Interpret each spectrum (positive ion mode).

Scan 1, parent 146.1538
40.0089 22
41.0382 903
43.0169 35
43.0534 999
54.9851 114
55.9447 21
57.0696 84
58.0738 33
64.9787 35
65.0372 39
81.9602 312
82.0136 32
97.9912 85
The ion is C8H20NO+. RT 260 s.
Annotated peaks: m/z 57.0696 C4H9+ | m/z 43.0534 C3H7+ | m/z 41.0382 C3H5+

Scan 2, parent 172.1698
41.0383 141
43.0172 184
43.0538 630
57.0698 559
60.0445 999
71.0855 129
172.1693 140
C10H22NO+; most likely C10H21NO as [M+H]+. No structure assigned. RT 260 s.
Annotated peaks: m/z 172.1693 C10H22NO+ (precursor) | m/z 71.0855 C5H11+ | m/z 60.0445 C2H6NO+ | m/z 57.0698 C4H9+ | m/z 43.0538 C3H7+ | m/z 43.0172 C2H3O+ | m/z 41.0383 C3H5+
Chance of each structure for C10H21NO [M+H]+: N-octylacetamide, CCCCCCCCNC(C)=O 0.33 | N-(6-methylheptyl)acetamide, CC(=O)NCCCCCC(C)C 0.04 | something else 0.63

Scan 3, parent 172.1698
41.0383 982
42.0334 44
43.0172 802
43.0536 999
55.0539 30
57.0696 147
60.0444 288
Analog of N-Octyl-2-pyrrolidone (CCCCCCCCN1CCCC1=O); mass difference -26.0157, -C2H2. Ion C10H22NO+, neutral C10H21NO. Reads as C2H2 fewer. Treat the relationship as a lead only. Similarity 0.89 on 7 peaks. RT 262 s.
Annotated peaks: m/z 60.0444 C2H6NO+ | m/z 57.0696 C4H9+ | m/z 55.0539 C4H7+ | m/z 43.0536 C3H7+ | m/z 43.0172 C2H3O+ | m/z 42.0334 C2H4N+ | m/z 41.0383 C3H5+

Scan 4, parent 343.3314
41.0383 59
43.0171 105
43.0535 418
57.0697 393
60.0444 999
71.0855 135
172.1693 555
The ion is C20H43N2O2+. RT 260 s.
Annotated peaks: m/z 172.1693 C10H22NO+ | m/z 71.0855 C5H11+ | m/z 60.0444 C2H6NO+ | m/z 57.0697 C4H9+ | m/z 43.0535 C3H7+ | m/z 43.0171 C2H3O+ | m/z 41.0383 C3H5+

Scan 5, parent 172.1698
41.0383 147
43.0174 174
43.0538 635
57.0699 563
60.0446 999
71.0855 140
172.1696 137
C10H22NO+; most likely C10H21NO as [M+H]+. No structure assigned. RT 259 s.
Annotated peaks: m/z 172.1696 C10H22NO+ (precursor) | m/z 71.0855 C5H11+ | m/z 60.0446 C2H6NO+ | m/z 57.0699 C4H9+ | m/z 43.0538 C3H7+ | m/z 43.0174 C2H3O+ | m/z 41.0383 C3H5+
Chance of each structure for C10H21NO [M+H]+: N-octylacetamide, CCCCCCCCNC(C)=O 0.33 | N-(6-methylheptyl)acetamide, CC(=O)NCCCCCC(C)C 0.04 | something else 0.63

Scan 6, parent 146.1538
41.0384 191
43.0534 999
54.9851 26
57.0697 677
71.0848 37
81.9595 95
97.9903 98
The ion is C8H20NO+. Likely class: Organonitrogen compounds. RT 258 s.
Annotated peaks: m/z 57.0697 C4H9+ | m/z 43.0534 C3H7+ | m/z 41.0384 C3H5+

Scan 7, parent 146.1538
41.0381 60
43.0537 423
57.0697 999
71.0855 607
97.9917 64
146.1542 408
The ion is C8H20NO+. RT 262 s.
Annotated peaks: m/z 146.1542 C8H20NO+ (precursor) | m/z 71.0855 C5H11+ | m/z 57.0697 C4H9+ | m/z 43.0537 C3H7+ | m/z 41.0381 C3H5+

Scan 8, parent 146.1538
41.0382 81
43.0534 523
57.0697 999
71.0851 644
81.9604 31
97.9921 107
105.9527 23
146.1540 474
The ion is C8H20NO+. Likely class: Organonitrogen compounds. RT 258 s.
Annotated peaks: m/z 146.1540 C8H20NO+ (precursor) | m/z 71.0851 C5H11+ | m/z 57.0697 C4H9+ | m/z 43.0534 C3H7+ | m/z 41.0382 C3H5+

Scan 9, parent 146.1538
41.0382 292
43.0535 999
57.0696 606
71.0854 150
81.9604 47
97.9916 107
The ion is C8H20NO+. RT 262 s.
Annotated peaks: m/z 71.0854 C5H11+ | m/z 57.0696 C4H9+ | m/z 43.0535 C3H7+ | m/z 41.0382 C3H5+

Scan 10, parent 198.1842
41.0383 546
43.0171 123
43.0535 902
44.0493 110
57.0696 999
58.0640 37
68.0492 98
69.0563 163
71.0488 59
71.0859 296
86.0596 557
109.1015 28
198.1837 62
C12H24NO+; most likely C12H23NO as [M+H]+. No structure assigned. RT 261 s.
Annotated peaks: m/z 198.1837 C12H24NO+ (precursor) | m/z 86.0596 C4H8NO+ | m/z 71.0859 C5H11+ | m/z 71.0488 C4H7O+ | m/z 68.0492 C4H6N+ | m/z 57.0696 C4H9+ | m/z 44.0493 C2H6N+ | m/z 43.0535 C3H7+ | m/z 43.0171 C2H3O+ | m/z 41.0383 C3H5+

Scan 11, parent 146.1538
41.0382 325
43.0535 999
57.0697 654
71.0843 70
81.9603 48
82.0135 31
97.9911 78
The ion is C8H20NO+. RT 260 s.
Annotated peaks: m/z 57.0697 C4H9+ | m/z 43.0535 C3H7+ | m/z 41.0382 C3H5+

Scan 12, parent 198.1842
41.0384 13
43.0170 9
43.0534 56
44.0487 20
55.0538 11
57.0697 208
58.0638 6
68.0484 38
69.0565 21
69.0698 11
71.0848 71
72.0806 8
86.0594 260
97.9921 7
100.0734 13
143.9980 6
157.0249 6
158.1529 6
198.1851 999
C12H24NO+; most likely C12H23NO as [M+H]+. No structure assigned. RT 261 s.
Annotated peaks: m/z 198.1851 C12H24NO+ (precursor) | m/z 86.0594 C4H8NO+ | m/z 71.0848 C5H11+ | m/z 69.0698 C5H9+ | m/z 68.0484 C4H6N+ | m/z 57.0697 C4H9+ | m/z 55.0538 C4H7+ | m/z 44.0487 C2H6N+ | m/z 43.0534 C3H7+ | m/z 41.0384 C3H5+
Chance of each structure for C12H23NO [M+H]+: N-Octyl-2-pyrrolidone, CCCCCCCCN1CCCC1=O 0.13 | something else 0.87

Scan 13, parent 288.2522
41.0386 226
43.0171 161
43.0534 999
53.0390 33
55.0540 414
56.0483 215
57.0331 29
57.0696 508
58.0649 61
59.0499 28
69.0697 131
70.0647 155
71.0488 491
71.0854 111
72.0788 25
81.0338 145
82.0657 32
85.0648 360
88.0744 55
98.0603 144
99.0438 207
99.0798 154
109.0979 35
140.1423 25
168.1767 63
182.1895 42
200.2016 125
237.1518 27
C16H34NO3+; most likely C16H33NO3 as [M+H]+. No structure assigned. RT 262 s.
Annotated peaks: m/z 200.2016 C12H26NO+ | m/z 182.1895 C12H24N+ | m/z 99.0798 C6H11O+ | m/z 99.0438 C5H7O2+ | m/z 98.0603 C5H8NO+ | m/z 85.0648 C5H9O+ | m/z 81.0338 C5H5O+ | m/z 71.0854 C5H11+ | m/z 71.0488 C4H7O+ | m/z 70.0647 C4H8N+ | m/z 69.0697 C5H9+ | m/z 58.0649 C3H8N+ | m/z 57.0696 C4H9+ | m/z 56.0483 C3H6N+ | m/z 55.0540 C4H7+ | m/z 43.0534 C3H7+ | m/z 43.0171 C2H3O+ | m/z 41.0386 C3H5+

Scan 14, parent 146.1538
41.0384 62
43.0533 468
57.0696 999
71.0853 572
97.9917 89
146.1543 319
The ion is C8H20NO+. Likely class: Organonitrogen compounds. RT 260 s.
Annotated peaks: m/z 146.1543 C8H20NO+ (precursor) | m/z 71.0853 C5H11+ | m/z 57.0696 C4H9+ | m/z 43.0533 C3H7+ | m/z 41.0384 C3H5+

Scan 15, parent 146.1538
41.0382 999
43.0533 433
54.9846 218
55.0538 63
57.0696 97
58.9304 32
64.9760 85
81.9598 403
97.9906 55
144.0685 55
The ion is C8H20NO+. RT 258 s.
Annotated peaks: m/z 57.0696 C4H9+ | m/z 55.0538 C4H7+ | m/z 43.0533 C3H7+ | m/z 41.0382 C3H5+

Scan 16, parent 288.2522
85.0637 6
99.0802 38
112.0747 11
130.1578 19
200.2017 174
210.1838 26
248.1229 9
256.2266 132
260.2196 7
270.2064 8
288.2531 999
C16H34NO3+; most likely C16H33NO3 as [M+H]+. No structure assigned. RT 261 s.
Annotated peaks: m/z 288.2531 C16H34NO3+ (precursor) | m/z 256.2266 C15H30NO2+ | m/z 210.1838 C13H24NO+ | m/z 200.2017 C12H26NO+ | m/z 130.1578 C8H20N+ | m/z 112.0747 C6H10NO+ | m/z 99.0802 C6H11O+

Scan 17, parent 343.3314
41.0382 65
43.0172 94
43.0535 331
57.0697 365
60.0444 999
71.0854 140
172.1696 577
The ion is C20H43N2O2+. RT 259 s.
Annotated peaks: m/z 172.1696 C10H22NO+ | m/z 71.0854 C5H11+ | m/z 60.0444 C2H6NO+ | m/z 57.0697 C4H9+ | m/z 43.0535 C3H7+ | m/z 43.0172 C2H3O+ | m/z 41.0382 C3H5+

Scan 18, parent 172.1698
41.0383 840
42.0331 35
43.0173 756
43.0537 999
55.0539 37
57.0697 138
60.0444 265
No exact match. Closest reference: N-Octyl-2-pyrrolidone, CCCCCCCCN1CCCC1=O ([M+H]+ 198.1852), shifted by -26.0157 (-C2H2). Formula C10H21NO, [M+H]+. Most simply C2H2 fewer, position undetermined. The link is tentative. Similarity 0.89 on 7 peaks. RT 260 s.
Annotated peaks: m/z 60.0444 C2H6NO+ | m/z 57.0697 C4H9+ | m/z 55.0539 C4H7+ | m/z 43.0537 C3H7+ | m/z 43.0173 C2H3O+ | m/z 42.0331 C2H4N+ | m/z 41.0383 C3H5+

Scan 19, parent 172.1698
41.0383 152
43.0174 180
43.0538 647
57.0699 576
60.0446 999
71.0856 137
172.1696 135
C10H22NO+; most likely C10H21NO as [M+H]+. No structure assigned. RT 256 s.
Annotated peaks: m/z 172.1696 C10H22NO+ (precursor) | m/z 71.0856 C5H11+ | m/z 60.0446 C2H6NO+ | m/z 57.0699 C4H9+ | m/z 43.0538 C3H7+ | m/z 43.0174 C2H3O+ | m/z 41.0383 C3H5+
Chance of each structure for C10H21NO [M+H]+: N-octylacetamide, CCCCCCCCNC(C)=O 0.33 | N-(6-methylheptyl)acetamide, CC(=O)NCCCCCC(C)C 0.04 | something else 0.63

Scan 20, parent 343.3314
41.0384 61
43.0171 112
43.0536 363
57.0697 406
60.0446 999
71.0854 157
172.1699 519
The ion is C20H43N2O2+. Likely class: Carboxylic acids and derivatives. RT 257 s.
Annotated peaks: m/z 172.1699 C10H22NO+ | m/z 71.0854 C5H11+ | m/z 60.0446 C2H6NO+ | m/z 57.0697 C4H9+ | m/z 43.0536 C3H7+ | m/z 43.0171 C2H3O+ | m/z 41.0384 C3H5+

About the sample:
Acquired on: 6540 Q-TOF LC/MS
Run type: blank
Dataset: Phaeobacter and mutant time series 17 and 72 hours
